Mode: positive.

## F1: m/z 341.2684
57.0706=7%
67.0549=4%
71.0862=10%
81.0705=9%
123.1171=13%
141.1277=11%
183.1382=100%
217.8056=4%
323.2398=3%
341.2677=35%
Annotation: Best ion formula, uncertain: C20H37O4+. (p = 0.84). Retention 15.7 min.
Peak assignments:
m/z 341.2677 precursor
m/z 183.1382 C11H19O2+ (loss of C9H18O2)
m/z 141.1277 C9H17O+
m/z 123.1171 C9H15+
m/z 81.0705 C6H9+
m/z 71.0862 C5H11+
m/z 67.0549 C5H7+
m/z 57.0706 C4H9+

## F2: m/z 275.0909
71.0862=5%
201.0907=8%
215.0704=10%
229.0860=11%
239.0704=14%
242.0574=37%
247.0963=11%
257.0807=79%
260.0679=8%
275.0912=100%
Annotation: Ion C15H15O5+; neutral C15H14O5, RDBE 9; structure open. Retention 16.4 min.
Peak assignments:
m/z 275.0912 precursor
m/z 260.0679 C14H12O5+•
m/z 257.0807 C15H13O4+ (loss of H2O)
m/z 247.0963 C14H15O4+ (loss of CO)
m/z 242.0574 C14H10O4+•
m/z 239.0704 C15H11O3+ (loss of 2 H2O)
m/z 229.0860 C14H13O3+ (loss of CH2O2)
m/z 215.0704 C13H11O3+ (loss of C2H4O2)
m/z 201.0907 C13H13O2+ (loss of C2H2O3)

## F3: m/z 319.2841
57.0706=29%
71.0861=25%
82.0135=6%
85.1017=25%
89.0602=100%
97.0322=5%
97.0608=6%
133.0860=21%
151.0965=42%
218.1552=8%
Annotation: Triethylene Glycol Monododecyl Ether, C18H38O4, [M+H]+, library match (level 2). SMILES CCCCCCCCCCCCOCCOCCOCCO Branching and double-bond position are not determined by this spectrum. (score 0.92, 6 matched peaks). Retention 16.2 min.
Peak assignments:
m/z 151.0965 C6H15O4+ (loss of C12H24)
m/z 85.1017 C6H13+
m/z 71.0861 C5H11+
m/z 57.0706 C4H9+

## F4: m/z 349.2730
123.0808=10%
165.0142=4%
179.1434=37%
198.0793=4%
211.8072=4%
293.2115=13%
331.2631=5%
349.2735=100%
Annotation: Ion formula C22H37O3+; adduct and structure open. (p = 0.99). Retention 16.1 min.
Peak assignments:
m/z 349.2735 precursor
m/z 331.2631 C22H35O2+ (loss of H2O)
m/z 293.2115 C18H29O3+ (loss of C4H8)
m/z 179.1434 C12H19O+ (loss of C10H18O2)
m/z 123.0808 C8H11O+

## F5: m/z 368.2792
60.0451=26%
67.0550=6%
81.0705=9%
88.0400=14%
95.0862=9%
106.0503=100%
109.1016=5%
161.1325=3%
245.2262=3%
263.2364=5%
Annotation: Ion formula C21H38NO4+; adduct and structure open. Class: Carboxylic acids and derivatives. (p = 1.00). Retention 15.8 min.
Peak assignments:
m/z 109.1016 C8H13+
m/z 106.0503 C3H8NO3+
m/z 95.0862 C7H11+
m/z 88.0400 C3H6NO2+
m/z 81.0705 C6H9+
m/z 67.0550 C5H7+
m/z 60.0451 C2H6NO+

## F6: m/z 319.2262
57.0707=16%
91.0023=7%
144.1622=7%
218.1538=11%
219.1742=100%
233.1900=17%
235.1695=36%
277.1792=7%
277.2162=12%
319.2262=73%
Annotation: Ion formula C20H31O3+; adduct and structure open. (p = 0.98). Retention 16.4 min.
Peak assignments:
m/z 319.2262 precursor
m/z 277.2162 C18H29O2+ (loss of C2H2O)
m/z 235.1695 C15H23O2+ (loss of C5H8O)
m/z 233.1900 C16H25O+ (loss of C4H6O2)
m/z 219.1742 C15H23O+ (loss of C5H8O2)
m/z 57.0707 C4H9+
Chance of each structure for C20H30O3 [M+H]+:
CC(=O)C(Cc1cc(C(C)(C)C)c(O)c(C(C)(C)C)c1)C(C)=O, p=0.30
CC(=O)C(C(C)=O)C1(C)C=C(C(C)(C)C)C(=O)C(C(C)(C)C)=C1, p=0.09
C=CCOC(=O)CCc1cc(CC(C)C)c(O)c(CC(C)C)c1, p=0.06
6-(3,5-ditert-butyl-4-hydroxyphenyl)hexane-2,4-dione, CC(=O)CC(=O)CCc1cc(C(C)(C)C)c(O)c(C(C)(C)C)c1, p=0.06
not listed, p=0.49

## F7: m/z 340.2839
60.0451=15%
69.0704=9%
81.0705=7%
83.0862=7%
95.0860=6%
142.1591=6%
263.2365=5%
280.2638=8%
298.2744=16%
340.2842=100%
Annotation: Ion formula C20H38NO3+; adduct and structure open. (p = 1.00). Retention 15.8 min.
Peak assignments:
m/z 340.2842 precursor
m/z 298.2744 C18H36NO2+ (loss of C2H2O)
m/z 280.2638 C18H34NO+ (loss of C2H4O2)
m/z 142.1591 C9H20N+ (loss of C11H18O3)
m/z 95.0860 C7H11+
m/z 83.0862 C6H11+
m/z 81.0705 C6H9+
m/z 69.0704 C5H9+
m/z 60.0451 C2H6NO+

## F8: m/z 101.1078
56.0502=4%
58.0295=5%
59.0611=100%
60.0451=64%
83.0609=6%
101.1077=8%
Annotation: Ion C5H13N2+, likely [M+H]+ of C5H12N2; structure open. (p = 0.94). Retention 16.1 min.
Peak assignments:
m/z 101.1077 precursor
m/z 59.0611 C2H7N2+ (loss of C3H6)
m/z 56.0502 C3H6N+ (loss of C2H7N)

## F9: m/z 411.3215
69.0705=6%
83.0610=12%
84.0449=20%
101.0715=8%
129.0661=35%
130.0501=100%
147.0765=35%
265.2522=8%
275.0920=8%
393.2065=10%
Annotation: Ion C23H43N2O4+, likely [M+H]+ of C23H42N2O4; structure open. Class: Carboxylic acids and derivatives. (p = 0.97). Retention 16.5 min.
Peak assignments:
m/z 147.0765 C5H11N2O3+
m/z 130.0501 C5H8NO3+
m/z 129.0661 C5H9N2O2+
m/z 101.0715 C4H9N2O+
m/z 84.0449 C4H6NO+
m/z 83.0610 C4H7N2+
m/z 69.0705 C5H9+

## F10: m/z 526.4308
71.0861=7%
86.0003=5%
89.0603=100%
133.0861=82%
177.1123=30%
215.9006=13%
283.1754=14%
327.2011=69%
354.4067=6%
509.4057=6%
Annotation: Ion C27H60NO8+, likely [M+NH4]+ of C27H56O8; structure open. Class: Organooxygen compounds. (p = 0.96). Retention 16.5 min.
Peak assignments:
m/z 509.4057 C27H57O8+ (loss of NH3)
m/z 327.2011 C14H31O8+ (loss of C13H29N)
m/z 283.1754 C12H27O7+
m/z 71.0861 C5H11+
Chance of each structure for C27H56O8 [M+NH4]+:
CCCCCCCCCCCCCOCCOCCOCCOCCOCCOCCOCCO, p=0.19
CCCCCCCCCCCC(C)OCCOCCOCCOCCOCCOCCOCCO (in silico), p=0.10
not listed, p=0.71

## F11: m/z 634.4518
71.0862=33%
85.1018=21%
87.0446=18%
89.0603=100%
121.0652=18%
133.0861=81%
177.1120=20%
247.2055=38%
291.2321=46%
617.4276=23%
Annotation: [M+NH4]+, C33H60O10, CCCCCCCCCc1ccc(OCCOCCOCCOCCOCCOCCOCCOCCOCCO)cc1, Nonoxynol-9 [level 2]. Retention 15.7 min.
Peak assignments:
m/z 617.4276 C33H61O10+ (loss of NH3)
m/z 291.2321 C19H31O2+
m/z 247.2055 C17H27O+
m/z 177.1120 C8H17O4+
m/z 133.0861 C6H13O3+
m/z 121.0652 C8H9O+
m/z 89.0603 C4H9O2+
m/z 87.0446 C4H7O2+
m/z 85.1018 C6H13+
m/z 71.0862 C5H11+

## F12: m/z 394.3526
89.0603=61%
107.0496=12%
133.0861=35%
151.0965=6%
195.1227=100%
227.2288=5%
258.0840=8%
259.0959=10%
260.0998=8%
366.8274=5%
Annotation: Ion C21H48NO5+, likely [M+NH4]+ of C21H44O5; structure open. Class: Organooxygen compounds. (p = 0.94). Retention 16.4 min.
Peak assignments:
m/z 195.1227 C8H19O5+ (loss of C13H29N)
m/z 151.0965 C6H15O4+
m/z 107.0496 C7H7O+
Chance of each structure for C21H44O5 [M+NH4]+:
2-[2-[2-(2-tridecoxyethoxy)ethoxy]ethoxy]ethanol, CCCCCCCCCCCCCOCCOCCOCCOCCO, p=0.13
2-[2-[2-(2-tridecan-7-yloxyethoxy)ethoxy]ethoxy]ethanol, CCCCCCC(CCCCCC)OCCOCCOCCOCCO, p=0.06
CCCCCCCCCCCC(C)OCCOCCOCCOCCO (in silico), p=0.04
not listed, p=0.77

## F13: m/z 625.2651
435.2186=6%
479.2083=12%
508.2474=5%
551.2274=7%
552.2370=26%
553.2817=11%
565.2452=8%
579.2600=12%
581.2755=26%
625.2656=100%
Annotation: Ion C35H37N4O7+, likely [M+H]+ of C35H36N4O7; structure open. Class: Tetrapyrroles and derivatives. (p = 0.97). Retention 15.6 min.
Peak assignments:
m/z 625.2656 precursor
m/z 581.2755 C34H37N4O5+ (loss of CO2)
m/z 579.2600 C34H35N4O5+ (loss of CH2O2)
m/z 565.2452 C33H33N4O5+ (loss of C2H4O2)
m/z 553.2817 C33H37N4O4+ (loss of C2O3)
m/z 552.2370 C32H32N4O5+•

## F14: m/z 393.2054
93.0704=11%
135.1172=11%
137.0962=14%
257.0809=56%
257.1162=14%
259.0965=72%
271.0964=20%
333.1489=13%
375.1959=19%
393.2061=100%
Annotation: Ion formula C25H29O4+; adduct and structure open. (p = 1.00). Retention 16.1 min.
Peak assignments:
m/z 393.2061 precursor
m/z 375.1959 C25H27O3+ (loss of H2O)
m/z 333.1489 C22H21O3+ (loss of C3H8O)
m/z 271.0964 C16H15O4+ (loss of C9H14)
m/z 259.0965 C15H15O4+ (loss of C10H14)
m/z 257.0809 C15H13O4+ (loss of C10H16)
m/z 137.0962 C9H13O+
m/z 135.1172 C10H15+
m/z 93.0704 C7H9+

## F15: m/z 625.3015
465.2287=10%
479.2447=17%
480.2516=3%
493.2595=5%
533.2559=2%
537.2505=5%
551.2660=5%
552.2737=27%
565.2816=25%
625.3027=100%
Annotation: Ion C36H41N4O6+, likely [M+H]+ of C36H40N4O6; structure open. Class: Tetrapyrroles and derivatives. (p = 0.90). Retention 16.6 min.
Peak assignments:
m/z 625.3027 precursor
m/z 565.2816 C34H37N4O4+ (loss of C2H4O2)
m/z 552.2737 C33H36N4O4+•
m/z 551.2660 C33H35N4O4+ (loss of C3H6O2)
m/z 537.2505 C32H33N4O4+ (loss of C4H8O2)
m/z 533.2559 C33H33N4O3+ (loss of C3H8O3)
m/z 480.2516 C27H34N3O5+ (loss of C9H7NO)
Chance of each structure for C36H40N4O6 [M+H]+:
COC(=O)CCC1=C(C)c2cc3[nH]c(cc3C)cc3[nH]c(cc4nc(cc1n2)C(CCC(=O)OC)=C4C)c(CCC(=O)OC)c3C, p=0.10
COC(=O)CCC1=C(C)c2cc3[nH]c(cc4[nH]c(cc5nc(cc1n2)C(CCC(=O)OC)=C5C)c(=C(C)O)c4C)c(=C(C)O)c3C, p=0.03
not listed, p=0.87

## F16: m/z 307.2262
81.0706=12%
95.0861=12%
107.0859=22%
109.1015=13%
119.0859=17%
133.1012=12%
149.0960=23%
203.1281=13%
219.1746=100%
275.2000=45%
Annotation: Ion formula C19H31O3+; adduct and structure open. (p = 1.00). Retention 15.5 min.
Peak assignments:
m/z 219.1746 C15H23O+ (loss of C4H8O2)
m/z 149.0960 C10H13O+ (loss of C9H18O2)
m/z 133.1012 C10H13+ (loss of C9H18O3)
m/z 119.0859 C9H11+ (loss of C10H20O3)
m/z 109.1015 C8H13+ (loss of C11H18O3)
m/z 107.0859 C8H11+
m/z 95.0861 C7H11+
m/z 81.0706 C6H9+

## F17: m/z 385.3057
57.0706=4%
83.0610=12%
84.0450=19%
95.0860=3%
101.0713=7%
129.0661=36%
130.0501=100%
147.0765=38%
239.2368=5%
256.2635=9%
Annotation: Level 2: Gln-C16:0 | C21H40N2O4 | [M+H]+ | CCCCCCCCCCCCCCCC(=O)NC(CCC(N)=O)C(=O)O Chain isomers are possible. Retention 16.4 min.
Peak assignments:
m/z 256.2635 C16H34NO+ (loss of C5H7NO3)
m/z 239.2368 C16H31O+ (loss of C5H10N2O3)
m/z 147.0765 C5H11N2O3+
m/z 130.0501 C5H8NO3+
m/z 129.0661 C5H9N2O2+
m/z 101.0713 C4H9N2O+
m/z 95.0860 C7H11+
m/z 84.0450 C4H6NO+
m/z 83.0610 C4H7N2+

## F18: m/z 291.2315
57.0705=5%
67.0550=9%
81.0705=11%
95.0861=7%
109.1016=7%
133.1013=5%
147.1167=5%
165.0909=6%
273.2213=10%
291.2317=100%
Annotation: Ion formula C19H31O2+; adduct and structure open. (p = 0.99). Retention 15.6 min.
Peak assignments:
m/z 291.2317 precursor
m/z 273.2213 C19H29O+ (loss of H2O)
m/z 165.0909 C10H13O2+ (loss of C9H18)
m/z 147.1167 C11H15+ (loss of C8H16O2)
m/z 133.1013 C10H13+ (loss of C9H18O2)
m/z 109.1016 C8H13+ (loss of C11H18O2)
m/z 95.0861 C7H11+ (loss of C12H20O2)
m/z 81.0705 C6H9+
m/z 67.0550 C5H7+
m/z 57.0705 C4H9+

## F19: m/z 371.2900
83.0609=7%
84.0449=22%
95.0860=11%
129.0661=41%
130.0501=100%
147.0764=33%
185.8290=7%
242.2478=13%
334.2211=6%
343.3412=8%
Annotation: Ion C20H39N2O4+, likely [M+H]+ of C20H38N2O4; structure open. Class: Carboxylic acids and derivatives. (p = 0.97). Retention 15.6 min.
Peak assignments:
m/z 242.2478 C15H32NO+ (loss of C5H7NO3)
m/z 147.0764 C5H11N2O3+
m/z 130.0501 C5H8NO3+
m/z 129.0661 C5H9N2O2+
m/z 95.0860 C7H11+
m/z 84.0449 C4H6NO+
m/z 83.0609 C4H7N2+
Chance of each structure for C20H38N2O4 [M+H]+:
5-amino-5-oxo-2-(pentadecanoylamino)pentanoic acid, CCCCCCCCCCCCCCC(=O)NC(CCC(N)=O)C(=O)O (in silico), p=0.09
not listed, p=0.91

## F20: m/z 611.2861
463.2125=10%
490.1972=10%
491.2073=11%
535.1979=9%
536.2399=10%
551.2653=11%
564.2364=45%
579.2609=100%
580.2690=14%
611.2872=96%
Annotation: Ion C35H39N4O6+, likely [M+H]+ of C35H38N4O6; structure open. (p = 0.91). Retention 15.8 min.
Peak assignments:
m/z 611.2872 precursor
m/z 580.2690 C34H36N4O5+•
m/z 579.2609 C34H35N4O5+ (loss of CH4O)
m/z 564.2364 C33H32N4O5+•
m/z 551.2653 C33H35N4O4+ (loss of C2H4O2)
m/z 490.1972 C27H28N3O6+ (loss of C8H11N)
Chance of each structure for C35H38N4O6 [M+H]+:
CCC1c2cc3[nH]c4c(c3C)C(=O)C(C(=O)OC)c4c3nc(cc4[nH]c(cc(n2)C1C)c(C(C)=O)c4C)C(C)C3CCC(=O)O, p=0.06
C=Cc1c2[nH]c(c1C)C=C1NC(C3=c4[nH]c(c(C)c4C(=O)C3C(=O)OC)=Cc3[nH]c(c(=CO)c3CC)=C2)C(CCC(=O)O)C1C, p=0.05
not listed, p=0.89

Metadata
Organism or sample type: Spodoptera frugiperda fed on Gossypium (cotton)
MS platform: Q Exactive
Preparation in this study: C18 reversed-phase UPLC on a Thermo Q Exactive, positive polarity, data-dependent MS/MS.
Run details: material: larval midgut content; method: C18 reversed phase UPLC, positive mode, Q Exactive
Dataset: Massive Cotton pos gutcontent faeces
